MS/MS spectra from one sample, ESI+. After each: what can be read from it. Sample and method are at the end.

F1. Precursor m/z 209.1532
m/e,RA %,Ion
67.054,14,C5H7+ (C8H14O2 lost)
69.070,14,C5H9+ (C8H12O2 lost)
71.049,100,C4H7O+ (C9H14O lost)
79.054,17,C6H7+ (C7H14O2 lost)
81.070,69,C6H9+ (C7H12O2 lost)
85.065,13,C5H9O+ (C8H12O lost)
93.070,22,C7H9+ (C6H12O2 lost)
95.085,13,C7H11+ (C6H10O2 lost)
97.065,51,C6H9O+ (C7H12O lost)
107.085,50,C8H11+ (C5H10O2 lost)
109.064,39,C7H9O+ (C6H12O lost)
109.101,33,C8H13+ (C5H8O2 lost)
111.080,13,C7H11O+ (C6H10O lost)
121.101,17,
123.080,14,C8H11O+ (C5H10O lost)
127.075,12,C7H11O2+ (C6H10 lost)
131.085,10,C10H11+ (C3H10O2 lost)
135.080,13,C9H11O+ (C4H10O lost)
163.148,10,C12H19+ (CH2O2 lost)
173.132,11,C13H17+ (2 H2O lost)
191.143,30,C13H19O+ (H2O lost)
209.153,43,C13H21O2+ precursor
-> Composition C13H21O2+; not identified further. Confidence 1.00. RT 3.5 min.

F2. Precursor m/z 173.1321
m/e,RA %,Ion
67.054,4,C5H7+ (C8H10 lost)
79.054,4,
81.070,7,C6H9+ (C7H8 lost)
91.054,3,
93.070,5,C7H9+ (C6H8 lost)
95.085,2,
105.070,6,C8H9+ (C5H8 lost)
107.085,3,
117.070,8,C9H9+ (C4H8 lost)
119.085,6,C9H11+ (C4H6 lost)
131.085,35,C10H11+ (C3H6 lost)
132.088,2,
145.101,100,C11H13+ (C2H4 lost)
146.104,8,
158.109,3,
173.132,89,C13H17+ precursor
-> Composition C13H17+; not identified further. Confidence 0.98. RT 3.5 min.

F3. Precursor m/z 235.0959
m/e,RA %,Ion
85.028,3,
105.070,5,C8H9+ (C5H6O4 lost)
117.069,4,C9H9+ (C4H6O4 lost)
119.085,4,
121.064,4,
121.101,2,
133.101,3,
143.085,6,C11H11+ (C2H4O4 lost)
147.044,11,C9H7O2+ (C4H8O2 lost)
147.080,6,C10H11O+ (C3H4O3 lost)
161.059,2,
161.096,9,C11H13O+ (C2H2O3 lost)
171.080,11,C12H11O+ (CH2O2 + H2O lost)
175.038,9,C10H7O3+ (C3H8O lost)
175.075,3,
189.090,100,C12H13O2+ (CH2O2 lost)
190.094,6,
191.070,3,
193.049,2,
217.085,33,C13H13O3+ (H2O lost)
218.087,2,
235.096,17,C13H15O4+ precursor
-> C13H15O4+; most likely C13H14O4 as [M+H]+. No structure assigned. Confidence 0.92. RT 3.5 min.
Chance of each structure for C13H14O4 [M+H]+: CC=CC1=CC2=CC(=O)C(C)(O)C(O)=C2CO1 (0.06) | 2-hydroxy-1-(5-hydroxy-2,2-dimethylchromen-6-yl)ethanone, CC1(C)C=Cc2c(ccc(C(=O)CO)c2O)O1 (0.04) | other (0.90)

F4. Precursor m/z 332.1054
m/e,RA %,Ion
71.049,14,C4H7O+
81.070,12,C6H9+
118.065,11,C8H8N+
123.116,13,
125.034,10,C5H5N2O2+
130.065,81,C9H8N+
143.094,10,
157.076,12,C10H9N2+ (C6H9NO3S lost)
163.072,20,
171.022,13,
176.052,67,C10H10NS+ (C6H8N2O3 lost)
183.055,22,C11H7N2O+ (C5H11NO2S lost)
185.037,10,
185.070,13,C11H9N2O+ (C5H9NO2S lost)
202.107,11,
211.050,14,C12H7N2O2+ (C4H11NOS lost)
216.123,11,
225.065,17,C13H9N2O2+ (C3H9NOS lost)
239.081,10,C14H11N2O2+ (C2H7NOS lost)
242.092,31,C13H12N3O2+ (C3H6OS lost)
267.076,19,C15H11N2O3+ (CH7NS lost)
284.102,100,C15H14N3O3+ (CH4S lost)
-> C16H18N3O3S+; most likely C16H17N3O3S as [M+H]+. No structure assigned. Likely class: Indoles and derivatives. Confidence 0.96. RT 3.5 min.
Chance of each structure for C16H17N3O3S [M+H]+: CSC1(Cc2c[nH]c3ccccc23)NC(=O)C(C(C)=O)NC1=O (in silico) (0.11) | CSC1(CO)C(=O)NC(=Cc2c[nH]c3ccccc23)C(=O)N1C (0.05) | other (0.84)

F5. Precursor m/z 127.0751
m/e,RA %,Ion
55.054,2,
57.034,3,
57.070,2,
67.054,16,C5H7+ (C2H4O2 lost)
69.033,8,C4H5O+ (C3H6O lost)
71.049,3,
79.054,15,C6H7+ (CH4O2 lost)
81.033,3,
81.070,100,C6H9+ (CH2O2 lost)
82.073,5,
83.049,6,C5H7O+ (C2H4O lost)
85.028,13,C4H5O2+ (C3H6 lost)
85.065,50,C5H9O+ (C2H2O lost)
86.068,2,
109.065,15,C7H9O+ (H2O lost)
109.101,3,
127.074,20,C7H11O2+ precursor
-> Composition C7H11O2+; not identified further. Confidence 1.00. RT 3.5 min.

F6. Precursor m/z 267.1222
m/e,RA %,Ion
67.054,15,C5H7+
83.013,43,C4H3O2+ (C10H16O3 lost)
91.054,10,C7H7+ (C7H12O5 lost)
93.070,12,C7H9+ (C7H10O5 lost)
95.049,100,C6H7O+ (C8H12O4 lost)
101.023,9,C4H5O3+ (C10H14O2 lost)
109.065,12,C7H9O+ (C7H10O4 lost)
121.065,8,C8H9O+ (C6H10O4 lost)
127.039,8,C6H7O3+ (C8H12O2 lost)
129.054,14,C6H9O3+ (C8H10O2 lost)
131.085,32,C10H11+ (C4H8O5 lost)
137.059,11,C8H9O2+ (C6H10O3 lost)
139.075,46,C8H11O2+ (C6H8O3 lost)
149.096,33,C10H13O+ (C4H6O4 lost)
153.054,18,C8H9O3+ (C6H10O2 lost)
175.075,36,C11H11O2+ (C3H8O3 lost)
175.111,8,C12H15O+ (C2H4O4 lost)
181.049,15,C9H9O4+ (C5H10O lost)
203.106,13,C13H15O2+ (CH2O2 + H2O lost)
227.079,43,
231.101,35,C14H15O3+ (2 H2O lost)
249.111,23,C14H17O4+ (H2O lost)
-> Composition C14H19O5+; not identified further. Confidence 1.00. RT 3.5 min.

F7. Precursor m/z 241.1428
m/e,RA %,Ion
71.049,46,C4H7O+ (C9H14O3 lost)
81.070,21,C6H9+ (C7H12O4 lost)
85.065,30,C5H9O+ (C8H12O3 lost)
91.054,14,C7H7+ (C6H14O4 lost)
93.070,87,C7H9+ (C6H12O4 lost)
95.085,13,C7H11+ (C6H10O4 lost)
97.065,100,C6H9O+ (C7H12O3 lost)
105.070,25,C8H9+ (C5H12O4 lost)
107.085,16,C8H11+ (C5H10O4 lost)
117.070,13,C9H9+ (C4H12O4 lost)
119.049,14,C8H7O+ (C5H14O3 lost)
119.085,17,C9H11+ (C4H10O4 lost)
121.065,13,C8H9O+ (C5H12O3 lost)
131.085,19,C10H11+ (C3H10O4 lost)
133.101,25,C10H13+ (C3H8O4 lost)
137.059,58,C8H9O2+ (C5H12O2 lost)
149.096,25,C10H13O+ (C3H8O3 lost)
159.116,52,C12H15+ (CH6O4 lost)
177.127,48,C12H17O+ (CH2O2 + H2O lost)
187.111,20,C13H15O+ (3 H2O lost)
205.122,84,C13H17O2+ (2 H2O lost)
223.132,31,C13H19O3+ (H2O lost)
-> Composition C13H21O4+; not identified further. Confidence 1.00. RT 3.5 min.

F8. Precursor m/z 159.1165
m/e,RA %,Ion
67.054,3,C5H7+ (C7H8 lost)
79.054,3,C6H7+ (C6H8 lost)
81.070,3,C6H9+ (C6H6 lost)
91.054,7,C7H7+ (C5H8 lost)
93.070,3,C7H9+ (C5H6 lost)
105.070,7,C8H9+ (C4H6 lost)
117.070,37,C9H9+ (C3H6 lost)
118.072,2,
119.085,2,
129.070,2,
130.078,3,
131.085,58,C10H11+ (C2H4 lost)
132.089,4,
144.057,1,
144.093,6,C11H12+•
157.101,1,
159.116,100,C12H15+ precursor
-> Composition C12H15+; not identified further. Confidence 1.00. RT 3.5 min.

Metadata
Source: Alternaria
Instrument: Q Exactive
Extract: ethyl acetate
Time: 3 weeks
Method: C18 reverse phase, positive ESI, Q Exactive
Material: fungal culture extract
Project: Chemical and Genetic Fungal Diversity
Repository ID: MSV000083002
